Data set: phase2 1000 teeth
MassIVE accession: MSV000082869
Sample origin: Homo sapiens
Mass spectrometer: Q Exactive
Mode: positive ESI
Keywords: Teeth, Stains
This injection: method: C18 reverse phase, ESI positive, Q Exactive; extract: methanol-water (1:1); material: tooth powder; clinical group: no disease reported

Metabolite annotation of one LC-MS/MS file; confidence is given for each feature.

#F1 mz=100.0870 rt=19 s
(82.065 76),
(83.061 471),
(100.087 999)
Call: Ion C4H10N3+, likely [M+H]+ of C4H9N3; structure open. (p = 0.92).
Peak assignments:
- 100.087 precursor
- 83.061 C4H7N2+ (loss of NH3)

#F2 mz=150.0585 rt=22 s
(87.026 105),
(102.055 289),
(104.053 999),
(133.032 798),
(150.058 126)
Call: Best structure, with high confidence: Methionine, CSCCC(N)C(=O)O (C5H11NO2S, [M+H]+). Likely class: Carboxylic acids and derivatives. (p = 0.91).
Ranked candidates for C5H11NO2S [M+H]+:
- Methionine, CSCCC(N)C(=O)O 91%
- other 9%
Peak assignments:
- 150.058 precursor
- 133.032 C5H9O2S+ (loss of NH3)
- 104.053 C4H10NS+ (loss of CH2O2)
- 102.055 C4H8NO2+ (loss of CH4S)
- 87.026 C4H7S+ (loss of CH5NO2)

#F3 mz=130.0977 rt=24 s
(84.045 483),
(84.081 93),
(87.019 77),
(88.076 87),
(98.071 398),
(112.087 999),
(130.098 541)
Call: Ion formula C5H12N3O+; adduct and structure open. (p = 1.00).
Ranked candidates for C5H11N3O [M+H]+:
- 2-hydroxypyrrolidine-1-carboximidamide, N=C(N)N1CCCC1O 6%
- 4-guanidinobutanal, N=C(N)NCCCC=O 5%
- other 89%
Peak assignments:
- 130.098 precursor
- 112.087 C5H10N3+ (loss of H2O)
- 98.071 C4H8N3+ (loss of CH4O)
- 88.076 C4H10NO+ (loss of CH2N2)
- 84.045 C4H6NO+ (loss of CH6N2)

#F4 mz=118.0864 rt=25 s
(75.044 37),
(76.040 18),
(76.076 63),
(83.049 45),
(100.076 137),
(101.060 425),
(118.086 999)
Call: Ion formula C5H12NO2+; adduct and structure open. (p = 1.00).
Peak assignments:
- 118.086 precursor
- 101.060 C5H9O2+ (loss of NH3)
- 100.076 C5H10NO+ (loss of H2O)
- 83.049 C5H7O+ (loss of H2O + NH3)
- 76.076 C3H10NO+ (loss of C2H2O)
- 76.040 C2H6NO2+ (loss of C3H6)
- 75.044 C3H7O2+ (loss of C2H5N)

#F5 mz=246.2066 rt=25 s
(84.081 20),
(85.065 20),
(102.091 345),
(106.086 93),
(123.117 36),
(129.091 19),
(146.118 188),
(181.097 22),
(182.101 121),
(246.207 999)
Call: Ion formula C13H28NO3+; adduct and structure open. (p = 0.98).
Ranked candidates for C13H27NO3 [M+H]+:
- CC1(C)CC(O)CC(C)(C)N1CCOCCO (in silico) 20%
- CC1(C)CC(OCCO)CC(C)(C)N1CCO 7%
- other 73%
Peak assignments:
- 246.207 precursor
- 146.118 C7H16NO2+
- 129.091 C7H13O2+
- 123.117 C9H15+
- 106.086 C4H12NO2+
- 102.091 C5H12NO+
- 85.065 C5H9O+
- 84.081 C5H10N+

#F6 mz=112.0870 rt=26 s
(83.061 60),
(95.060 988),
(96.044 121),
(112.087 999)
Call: Ion formula C5H10N3+; adduct and structure open. Likely class: Organonitrogen compounds. May be an in-source fragment. (p = 1.00).
Peak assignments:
- 112.087 precursor
- 95.060 C5H7N2+ (loss of NH3)
- 83.061 C4H7N2+ (loss of CH3N)

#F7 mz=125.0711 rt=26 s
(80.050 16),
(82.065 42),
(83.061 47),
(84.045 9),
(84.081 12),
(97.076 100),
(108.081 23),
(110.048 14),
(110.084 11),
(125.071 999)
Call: Ion C6H9N2O+, likely [M+H]+ of C6H8N2O; structure open. (p = 0.94).
Ranked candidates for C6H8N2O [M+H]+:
- 4,6-dimethyl-1H-pyrimidin-2-one, Cc1cc(C)[nH]c(=O)n1 7%
- 6-methyl-2-methylidene-1H-pyrimidin-4-one, C=C1NC(=O)C=C(C)N1 6%
- other 87%
Peak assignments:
- 125.071 precursor
- 110.048 C5H6N2O+•
- 97.076 C5H9N2+ (loss of CO)
- 84.045 C4H6NO+ (loss of C2H3N)
- 83.061 C4H7N2+ (loss of C2H2O)
- 82.065 C5H8N+ (loss of HNCO)
- 80.050 C5H6N+ (loss of CH3NO)

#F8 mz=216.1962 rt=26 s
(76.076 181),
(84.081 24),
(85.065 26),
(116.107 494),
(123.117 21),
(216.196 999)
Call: Ion formula C12H26NO2+; adduct and structure open. (p = 1.00).
Peak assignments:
- 216.196 precursor
- 123.117 C9H15+ (loss of C3H11NO2)
- 116.107 C6H14NO+
- 85.065 C5H9O+
- 84.081 C5H10N+
- 76.076 C3H10NO+

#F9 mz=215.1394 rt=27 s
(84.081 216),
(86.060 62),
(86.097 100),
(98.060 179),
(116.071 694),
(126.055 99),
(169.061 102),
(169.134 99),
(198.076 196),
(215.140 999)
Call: Ion C10H19N2O3+, likely [M+H]+ of C10H18N2O3; structure open. (p = 0.96).
Peak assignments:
- 215.140 precursor
- 169.134 C9H17N2O+ (loss of CH2O2)
- 126.055 C6H8NO2+ (loss of C4H11NO)
- 116.071 C5H10NO2+ (loss of C5H9NO)
- 98.060 C5H8NO+
- 86.097 C5H12N+
- 86.060 C4H8NO+
- 84.081 C5H10N+

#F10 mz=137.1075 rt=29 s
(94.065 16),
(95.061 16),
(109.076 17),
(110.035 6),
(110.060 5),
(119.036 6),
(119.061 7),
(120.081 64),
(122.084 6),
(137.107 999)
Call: Ion formula C8H13N2+; adduct and structure open. (p = 1.00).
Peak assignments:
- 137.107 precursor
- 120.081 C8H10N+ (loss of NH3)
- 109.076 C6H9N2+ (loss of C2H4)
- 95.061 C5H7N2+ (loss of C3H6)
- 94.065 C6H8N+ (loss of C2H5N)

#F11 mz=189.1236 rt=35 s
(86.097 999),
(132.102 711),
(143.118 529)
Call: Ion C8H17N2O3+, likely [M+H]+ of C8H16N2O3; structure open. (p = 0.98).
Ranked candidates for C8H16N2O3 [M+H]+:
- Gly-Ile, CCC(C)C(NC(=O)CN)C(=O)O 16%
- Gly-Leu, CC(C)CC(NC(=O)CN)C(=O)O 12%
- other 72%
Peak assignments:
- 143.118 C7H15N2O+ (loss of CH2O2)
- 132.102 C6H14NO2+ (loss of C2H3NO)
- 86.097 C5H12N+

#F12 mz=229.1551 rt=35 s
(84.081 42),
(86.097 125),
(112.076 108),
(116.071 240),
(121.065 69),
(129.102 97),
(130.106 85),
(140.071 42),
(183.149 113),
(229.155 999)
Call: Ion C11H21N2O3+, likely [M+H]+ of C11H20N2O3; structure open. (p = 0.94).
Ranked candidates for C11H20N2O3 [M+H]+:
- Leucylproline, CC(C)CC(N)C(=O)N1CCCC1C(=O)O 5%
- Pro-ile, CCC(C)C(NC(=O)C1CCCN1)C(=O)O 4%
- H-Ile-Pro-OH, CCC(C)C(N)C(=O)N1CCCC1C(=O)O 4%
- other 87%
Peak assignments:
- 229.155 precursor
- 183.149 C10H19N2O+ (loss of CH2O2)
- 140.071 C7H10NO2+ (loss of C4H11NO)
- 129.102 C6H13N2O+
- 121.065 C8H9O+
- 116.071 C5H10NO2+
- 112.076 C6H10NO+
- 86.097 C5H12N+
- 84.081 C5H10N+
